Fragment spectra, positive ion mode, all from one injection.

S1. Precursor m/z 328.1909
57.070;12 C4H9+
68.062;5
103.054;9 C8H7+
107.086;9 C8H11+
131.050;100 C9H7O+
132.053;9
135.045;7 C8H7O2+
161.060;67 C10H9O2+
162.063;8
167.131;15
227.107;8 C15H15O2+
229.123;7 C15H17O2+ loss of C5H9NO
293.211;7
328.191;41 precursor
Composition C20H26NO3+; not identified further. Likely class: Benzodioxoles. Elutes at 314 s.

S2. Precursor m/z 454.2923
57.070;7 C4H9+
62.061;22 C2H8NO+
69.070;5 C5H9+
71.086;7 C5H11+
81.070;9 C6H9+
83.086;4 C6H11+
85.101;4
95.086;9 C7H11+
98.984;4 H4O4P+
109.101;7 C8H13+
155.011;11 C3H8O5P+
282.279;7 C18H36NO+
313.274;100 C19H37O3+
314.277;21
LPE 16:0, C21H44NO7P, [M+H]+; lysophosphatidylethanolamine by its class-specific fragments. Elutes at 314 s.

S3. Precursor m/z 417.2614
81.070;2 C6H9+
83.086;1 C6H11+
95.086;2 C7H11+
109.101;1 C8H13+
125.021;1 C4H6NaO3+
145.061;1
165.091;2 C10H13O2+
309.258;1
315.230;3 C19H32NaO2+
327.268;1
349.234;2
357.241;21 C21H34NaO3+ loss of C2H4O2
358.244;5
417.262;100 precursor
C23H38NaO5+; most likely C23H38O5 as [M+Na]+. No structure assigned. Elutes at 314 s.

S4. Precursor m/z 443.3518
81.070;6 C6H9+
95.086;9 C7H11+
109.102;5 C8H13+
119.086;3
121.102;3
149.096;20 C10H13O+
165.091;100 C10H13O2+
166.095;12
271.206;3
375.251;3
Composition C29H47O3+; not identified further. Elutes at 316 s.
Structure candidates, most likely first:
  13'-carboxy-alpha-tocopherol, Cc1c(C)c2c(c(C)c1O)CCC(C)(CCCC(C)CCCC(C)CCCC(C)C(=O)O)O2 as [M+H-H2O]+ 14%
  CC(C)=CCCC(C)=CCCC(C)=CCCC(C)(O)CCc1c(C)c(O)c(C)c(C)c1O as [M+H]+ 13%
  none of these 73%

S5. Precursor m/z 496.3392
60.081;5 C3H10N+
81.070;4 C6H9+
86.097;19 C5H12N+
104.107;92 C5H14NO+
105.111;6
125.000;7 C2H6O4P+
165.091;23 C10H13O2+
184.074;100 C5H15NO4P+
185.077;6
190.123;4
333.240;4
478.330;3
479.328;4
496.341;6 precursor
LPC 16:0, C24H50NO7P, [M+H]+; lysophosphatidylcholine by its class-specific fragments. The spectrum gives chain length, not branching or attachment site. Elutes at 317 s.

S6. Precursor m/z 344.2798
67.055;58 C5H7+
69.070;17 C5H9+
79.055;23 C6H7+
81.070;82 C6H9+
83.086;21 C6H11+
93.070;45 C7H9+
95.086;100 C7H11+
107.086;33 C8H11+
109.101;48 C8H13+
121.101;35 C9H13+
123.117;14 C9H15+
135.117;39 C10H15+
149.133;26 C11H17+
299.201;29
Composition C19H38NO4+; not identified further. Elutes at 317 s.

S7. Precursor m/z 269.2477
55.055;26 C4H7+
67.055;50 C5H7+
69.070;30 C5H9+
79.054;27 C6H7+
81.070;78 C6H9+
83.086;27 C6H11+
87.044;70 C4H7O2+
93.070;39 C7H9+
95.086;100 C7H11+
107.086;32 C8H11+
109.101;44 C8H13+
121.101;90 C9H13+
135.117;64 C10H15+
269.248;30 precursor
Composition C17H33O2+; not identified further. Elutes at 319 s.

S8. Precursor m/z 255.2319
55.055;43 C4H7+
57.070;94 C4H9+
69.070;100 C5H9+
71.086;67 C5H11+
81.070;67 C6H9+
83.086;92 C6H11+
93.070;43 C7H9+
95.086;68 C7H11+
97.101;67 C7H13+
107.086;45 C8H11+
121.101;59 C9H13+
135.117;70 C10H15+
149.133;57
219.211;76 C16H27+ loss of 2 H2O
Composition C16H31O2+; not identified further. Likely class: Fatty Acyls. Elutes at 321 s.

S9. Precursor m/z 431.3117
60.045;15 C2H6NO+
90.977;6
97.101;7 C7H13+
106.050;53 C3H8NO3+
116.034;13 C4H6NO3+
145.061;100 C5H9N2O3+
163.071;8 C5H11N2O4+
280.264;20 C18H34NO+
298.274;23 C18H36NO2+
326.269;25 C19H36NO3+
327.273;6
395.291;9 C22H39N2O4+ loss of 2 H2O
413.301;17 C22H41N2O5+ loss of H2O
414.305;5
C22H43N2O6+; most likely C22H42N2O6 as [M+H]+. No structure assigned. Likely class: Carboxylic acids and derivatives. Elutes at 321 s.
Structure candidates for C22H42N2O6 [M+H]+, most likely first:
  N-3-hydroxy-13-methyl-hexadecanoyl glycyl-serine, CC(C)CCCCCCCCCCCC(O)CC(=O)NCC(=O)NC(CO)C(=O)O 30%
  CCCCCCCCCCCCCCC(O)CC(=O)NCC(=O)NC(CO)C(=O)O (in silico) 3%
  CCCC(C)CCCCCCCCCC(O)CC(=O)NCC(=O)NC(CO)C(=O)O 3%
  none of these 64%

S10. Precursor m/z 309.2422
55.055;16 C4H7+
67.055;80 C5H7+
69.070;24 C5H9+
79.054;34 C6H7+
81.070;100 C6H9+
83.086;16 C6H11+
91.054;13 C7H7+
93.070;50 C7H9+
95.086;94 C7H11+
107.086;34 C8H11+
109.101;34 C8H13+
121.101;29 C9H13+
135.117;20 C10H15+
309.240;25 precursor
Composition C19H33O3+; not identified further. Elutes at 321 s.
Structure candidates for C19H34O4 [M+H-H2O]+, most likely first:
  Avocadyne Acetate, C#CCCCCCCCCCCCC(O)CC(O)COC(C)=O 11%
  none of these 89%

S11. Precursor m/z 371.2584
67.055;40 C5H7+
81.034;100 C5H5O+
81.070;61 C6H9+
83.086;41 C6H11+
95.049;37 C6H7O+
95.086;57 C7H11+
109.101;32 C8H13+
121.101;32 C9H13+
131.086;28 C10H11+
149.096;65 C10H13O+
193.123;37 C12H17O2+
301.253;37 C21H33O+ loss of C3H2O2
319.264;46
371.258;60 precursor
Composition C24H35O3+; not identified further. Elutes at 321 s.

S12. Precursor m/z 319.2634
67.055;39 C5H7+
69.070;23 C5H9+
71.086;48 C5H11+
81.034;100 C5H5O+
81.070;61 C6H9+
83.086;26 C6H11+
93.070;26 C7H9+
95.049;30 C6H7O+
95.086;68 C7H11+
99.081;31 C6H11O+
109.101;28 C8H13+
119.086;24 C9H11+
121.102;25 C9H13+
319.263;31 precursor
Composition C21H35O2+; not identified further. Possibly an in-source product of S11. Elutes at 323 s.

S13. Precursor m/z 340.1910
62.982;19
69.070;11 C5H9+
84.081;11 C5H10N+
86.097;12 C5H12N+
112.076;100 C6H10NO+
131.050;52 C9H7O+
138.092;13 C8H12NO+
161.060;40 C10H9O2+
164.107;9 C10H14NO+
179.131;56 C11H17NO+•
180.134;6
227.107;9 C15H15O2+
323.196;21
340.191;93 precursor
Composition C21H26NO3+; not identified further. Likely class: Benzodioxoles. Elutes at 324 s.

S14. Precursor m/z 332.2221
57.070;13 C4H9+
67.055;9 C5H7+
69.070;7 C5H9+
71.086;9 C5H11+
74.097;48 C4H12N+
81.034;6 C5H5O+
81.070;12 C6H9+
86.097;7 C5H12N+
95.086;12 C7H11+
121.102;7 C9H13+
135.044;100 C8H7O2+
136.048;11
210.186;7 C13H24NO+
332.222;16 precursor
Composition C20H30NO3+; not identified further. Likely class: Benzodioxoles. Elutes at 324 s.

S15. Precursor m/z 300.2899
67.055;56 C5H7+
69.070;43 C5H9+
81.034;26 C5H5O+
81.070;79 C6H9+
83.086;42 C6H11+
95.086;72 C7H11+
97.101;41 C7H13+
109.101;42 C8H13+
121.101;29 C9H13+
135.117;27 C10H15+
247.242;26 C18H31+ loss of 2 H2O + NH3
265.253;27 C18H33O+ loss of H2O + NH3
282.279;100 C18H36NO+ loss of H2O
283.283;24
Composition C18H38NO2+; not identified further. Elutes at 325 s.

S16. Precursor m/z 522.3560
60.081;5 C3H10N+
81.070;3
86.097;18 C5H12N+
104.107;95 C5H14NO+
125.000;4 C2H6O4P+
165.091;6 C10H13O2+
184.074;100 C5H15NO4P+
185.077;6
522.354;5 precursor
Fragments are those of a lysophosphatidylcholine. Mass fits LPC 18:1, C26H52NO7P, as [M+H]+. Elutes at 325 s.

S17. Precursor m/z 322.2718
69.070;3 C5H9+
81.070;11 C6H9+
93.070;5 C7H9+
95.086;13 C7H11+
99.081;5 C6H11O+
107.086;7 C8H11+
109.101;6 C8H13+
121.101;7 C9H13+
123.117;4 C9H15+
135.117;3 C10H15+
149.133;4 C11H17+
161.133;4 C12H17+
163.148;5 C12H19+
322.272;100 precursor
Composition C18H37NNaO2+; not identified further. This ion alone may not settle the call. Elutes at 325 s.

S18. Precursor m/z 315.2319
60.045;36
67.055;14 C5H7+
71.086;100 C5H11+
81.034;31 C5H5O+
81.070;18 C6H9+
83.086;12 C6H11+
91.054;19 C7H7+
95.086;17 C7H11+
99.081;58 C6H11O+
107.049;14 C7H7O+
109.101;13 C8H13+
133.101;12 C10H13+
147.117;19 C11H15+
298.311;40
Composition C21H31O2+; not identified further. Elutes at 326 s.

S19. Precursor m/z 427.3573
81.070;64 C6H9+
95.086;84 C7H11+
97.065;56 C6H9O+
107.086;54 C8H11+
109.101;60 C8H13+
119.086;49 C9H11+
133.102;57 C10H13+
147.117;50 C11H15+
161.133;58 C12H17+
175.148;55 C13H19+
177.164;50 C13H21+
189.164;68 C14H21+
201.164;51 C15H21+
205.159;100 C14H21O+
Composition C29H47O2+; not identified further. Likely class: Prenol lipids. Elutes at 326 s.

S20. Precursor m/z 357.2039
81.070;11 C6H9+
83.086;8 C6H11+
95.086;10 C7H11+
119.086;11 C9H11+
121.102;7 C9H13+
123.042;12 C5H8NaO2+
133.102;7 C10H13+
135.117;7 C10H15+
189.164;10 C14H21+
257.151;100 C15H22NaO2+
258.155;18
317.206;17
341.251;7
357.204;22 precursor
C20H30NaO4+; most likely C20H30O4 as [M+Na]+. No structure assigned. Elutes at 327 s.
Structure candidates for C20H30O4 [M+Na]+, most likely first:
  CC=C(C)C(=O)OC1C=C(C(=O)O)CCC=C(C)CCCC1(C)C 23%
  Lapidine, CC=C(C)C(=O)OC1CC(C)=CC(=O)C2(C)CCC(O)(C(C)C)C12 8%
  none of these 69%

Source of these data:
Sample origin: Homo sapiens
Mass spectrometer: Q Exactive
Preparation in this study: Feces extracted with methanol-water (1:1), sulfadimethoxine internal standard; reverse phase C18 LC, Q Exactive, electrospray positive mode.
Sample: method: Q Exactive, C18 reverse phase, positive mode; material: feces; extract: methanol-water (1:1); treatment: omnivore diet; material form: lyophilized
Project: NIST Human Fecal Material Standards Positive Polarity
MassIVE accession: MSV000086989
